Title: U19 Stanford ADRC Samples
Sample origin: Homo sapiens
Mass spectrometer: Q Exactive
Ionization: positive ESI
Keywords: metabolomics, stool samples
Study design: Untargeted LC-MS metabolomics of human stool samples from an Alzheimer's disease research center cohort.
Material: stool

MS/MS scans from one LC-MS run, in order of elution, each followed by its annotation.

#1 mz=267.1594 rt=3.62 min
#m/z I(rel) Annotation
183.102 100 C10H15O3+ (loss of C5H8O)
166.123 38
165.091 34 C10H13O2+
250.180 28
267.159 17 C15H23O4+ (precursor)
249.148 17 C15H21O3+ (loss of H2O)
123.081 16 C8H11O+
154.123 15
189.128 13 C13H17O+ (loss of C2H6O3)
181.122 12 C11H17O2+ (loss of C4H6O2)
191.107 12 C12H15O2+ (loss of C3H8O2)
97.065 12 C6H9O+
81.070 12 C6H9+
99.044 11 C5H7O2+
121.101 11 C9H13+
231.138 10 C15H19O2+ (loss of 2 H2O)
95.086 10 C7H11+
125.060 9 C7H9O2+
ID: Composition C15H23O4+; not identified further. (p = 1.00)

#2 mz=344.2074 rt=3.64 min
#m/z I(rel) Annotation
81.070 100 C6H9+
183.102 61 C10H15O3+
137.133 60 C10H17+
327.182 39 C17H27O6+ (loss of NH3)
123.081 33 C8H11O+
309.170 30 C17H25O5+ (loss of H2O + NH3)
291.196 28
155.107 27 C9H15O2+
125.097 25 C8H13O+
326.197 23 C17H28NO5+ (loss of H2O)
107.085 22 C8H11+
163.112 22 C11H15O+
95.086 22 C7H11+
127.112 21 C8H15O+
165.092 21 C10H13O2+
249.185 20 C16H25O2+ (loss of CH5NO4)
163.076 20 C10H11O2+
99.044 20 C5H7O2+
ID: Composition C17H30NO6+; not identified further. (p = 0.96)

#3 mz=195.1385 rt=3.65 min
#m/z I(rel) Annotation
137.096 100 C9H13O+ (loss of C3H6O)
89.060 84
121.101 66 C9H13+ (loss of C3H6O2)
135.117 44 C10H15+ (loss of C2H4O2)
154.123 37
135.044 36
177.128 35 C12H17O+ (loss of H2O)
73.029 34 C3H5O2+
93.070 34 C7H9+
195.139 31 C12H19O2+ (precursor)
109.959 29
119.086 24 C9H11+ (loss of C3H8O2)
111.081 23 C7H11O+ (loss of C5H8O)
85.065 22 C5H9O+
133.087 22
107.086 22 C8H11+ (loss of C4H8O2)
159.117 19 C12H15+ (loss of 2 H2O)
81.070 18 C6H9+
ID: Composition C12H19O2+; not identified further. (p = 1.00)

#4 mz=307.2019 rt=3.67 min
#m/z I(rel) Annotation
182.118 100 C10H16NO2+
122.097 35 C8H12N+
247.181 18 C15H23N2O+ (loss of C2H4O2)
183.121 11
164.107 11 C10H14NO+
307.202 11 C17H27N2O3+ (precursor)
126.092 7 C7H12NO+
83.086 4 C6H11+
248.184 3
ID: Ion formula probably C17H27N2O3+. (p = 0.51)

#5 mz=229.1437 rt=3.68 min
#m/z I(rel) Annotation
229.144 100 C12H21O4+ (precursor)
147.117 92 C11H15+ (loss of CH6O4)
165.128 46 C11H17O+ (loss of CH2O2 + H2O)
81.070 25 C6H9+
123.117 21 C9H15+
175.112 21 C12H15O+ (loss of 3 H2O)
121.101 14 C9H13+
119.086 14 C9H11+
157.101 14 C12H13+ (loss of H8O4)
211.133 13
105.070 13 C8H9+
195.138 12
148.120 11
91.054 9 C7H7+
107.086 8 C8H11+
193.123 8 C12H17O2+ (loss of 2 H2O)
97.065 7 C6H9O+
67.055 6 C5H7+
ID: Tentative: FA 12:2;O2 (C12H20O4, [M+H]+).

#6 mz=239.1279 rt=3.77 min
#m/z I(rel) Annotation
105.034 100 C7H5O+
163.075 95 C10H11O2+ (loss of C3H8O2)
180.139 13
164.079 11
106.037 7
123.081 6 C8H11O+
154.123 4
170.060 3
ID: Likely formula C13H18O4 ([M+H]+, ion C13H19O4+). (p = 0.96).
Chance of each structure for C13H18O4 [M+H]+: 2-[2-(2-methoxyethoxy)ethoxy]-1-phenylethanone, COCCOCCOCC(=O)c1ccccc1: 14%; 1-(2-hydroxypropoxy)propan-2-yl benzoate, CC(O)COCC(C)OC(=O)c1ccccc1: 9%; other: 77%

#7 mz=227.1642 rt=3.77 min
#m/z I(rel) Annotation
209.154 100 C13H21O2+ (loss of H2O)
123.081 25 C8H11O+
166.123 21
109.101 18 C8H13+
90.977 15
210.157 15
151.112 11 C10H15O+ (loss of C3H8O2)
121.101 10 C9H13+
95.086 9 C7H11+
109.065 9 C7H9O+
169.086 9 C9H13O3+ (loss of C4H10)
210.222 9
153.091 8 C9H13O2+ (loss of C4H10O)
81.070 8 C6H9+
149.060 7
133.101 7 C10H13+ (loss of C3H10O3)
147.117 7 C11H15+ (loss of C2H8O3)
107.086 7 C8H11+
ID: Composition C13H23O3+; not identified further. (p = 1.00)

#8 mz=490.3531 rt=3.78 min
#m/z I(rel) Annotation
430.332 100 C27H44NO3+ (loss of C2H4O2)
273.221 65 C19H29O+
490.353 55 C29H48NO5+ (precursor)
161.133 36 C12H17+
431.335 31
383.295 27 C26H39O2+
255.211 26 C19H27+
70.065 23 C4H8N+
412.321 23 C27H42NO2+ (loss of C2H6O3)
121.065 17 C8H9O+
274.225 12
161.096 11 C11H13O+
384.298 11
100.076 9 C5H10NO+
147.117 9 C11H15+
165.091 8 C10H13O2+
413.325 6
159.117 6 C12H15+
ID: Composition C29H48NO5+; not identified further. (p = 1.00)
